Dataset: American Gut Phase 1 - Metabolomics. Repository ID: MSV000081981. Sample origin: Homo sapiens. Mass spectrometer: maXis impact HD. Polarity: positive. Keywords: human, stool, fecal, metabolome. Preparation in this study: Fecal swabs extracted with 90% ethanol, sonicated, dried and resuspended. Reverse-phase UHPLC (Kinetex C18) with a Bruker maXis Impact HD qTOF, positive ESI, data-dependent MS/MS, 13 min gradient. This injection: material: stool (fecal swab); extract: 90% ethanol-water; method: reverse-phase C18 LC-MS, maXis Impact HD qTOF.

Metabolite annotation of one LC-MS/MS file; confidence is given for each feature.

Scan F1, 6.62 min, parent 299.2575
299.256 = 999 precursor
281.247 = 336 C18H33O2+ (H2O lost)
141.126 = 259
245.225 = 164 C18H29+ (3 H2O lost)
263.235 = 154 C18H31O+ (2 H2O lost)
240.232 = 119
97.101 = 111 C7H13+
253.252 = 101 C17H33O+ (CH2O2 lost)
81.070 = 89 C6H9+
83.084 = 86
Identity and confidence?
Composition C18H35O3+; not identified further.
Structure candidates for C18H34O3 [M+H]+, most likely first: CCCCCC1OC1CCCCCCCCCCC(=O)O, p=0.04; 10-Oxooctadecanoic acid, CCCCCCCCC(=O)CCCCCCCCC(=O)O, p=0.04; something else, p=0.92

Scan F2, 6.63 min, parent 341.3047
323.294 = 999 C21H39O2+ (H2O lost)
81.070 = 472 C6H9+
95.085 = 386 C7H11+
287.271 = 371 C21H35+ (3 H2O lost)
135.117 = 349 C10H15+
121.103 = 273
305.279 = 257
149.133 = 239 C11H17+
83.086 = 236 C6H11+
109.101 = 227 C8H13+
Best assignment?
Composition C21H41O3+; not identified further.

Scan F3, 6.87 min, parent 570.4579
570.459 = 999 precursor
553.432 = 529 C29H61O9+ (NH3 lost)
133.086 = 254 C6H13O3+
89.058 = 235
554.434 = 151
177.113 = 84 C8H17O4+
271.262 = 76 C17H35O2+
371.231 = 43
227.236 = 40 C15H31O+
283.176 = 37 C12H27O7+
What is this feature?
Ion C29H64NO9+, likely [M+NH4]+ of C29H60O9; structure open. Class: Organooxygen compounds.
Structure candidates for C29H60O9 [M+NH4]+, most likely first: CCCCCCCCCCCCCOCCOCCOCCOCCOCCOCCOCCOCCO, p=0.33; CC(C)CCCCCCCCCCOCCOCCOCCOCCOCCOCCOCCOCCO, p=0.07; something else, p=0.60

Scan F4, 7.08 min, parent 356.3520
338.342 = 999 C22H44NO+ (H2O lost)
339.346 = 215
97.064 = 203 C6H9O+
167.141 = 143
322.327 = 135
321.322 = 123
331.307 = 120
114.090 = 103
309.160 = 103
90.052 = 94
Best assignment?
Composition C22H46NO2+; not identified further.

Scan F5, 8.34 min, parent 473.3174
361.191 = 999 C21H30O3P+
473.319 = 890 precursor
249.067 = 704 C13H14O3P+
305.130 = 681 C17H22O3P+
417.254 = 634 C25H38O3P+ (C4H8 lost)
362.198 = 234 C21H31O3P+•
418.255 = 228
306.131 = 211
471.327 = 135
250.068 = 69
Best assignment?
Ion C29H46O3P+, likely [M+H]+ of C29H45O3P; structure open. Class: Benzene and substituted derivatives.
Structure candidates for C29H45O3P [M+H]+, most likely first: CC(C)(C)c1ccc(OP(C)(=O)Oc2ccc(C(C)(C)C)cc2C(C)(C)C)c(C(C)(C)C)c1, p=0.25; bis(2,4-ditert-butylphenyl) methyl phosphite, COP(Oc1ccc(C(C)(C)C)cc1C(C)(C)C)Oc1ccc(C(C)(C)C)cc1C(C)(C)C, p=0.14; Cc1cc(C(C)(C)C)c(OP(O)Oc2ccc(C(C)(C)C)cc2C(C)(C)C)c(C(C)(C)C)c1, p=0.11; something else, p=0.50
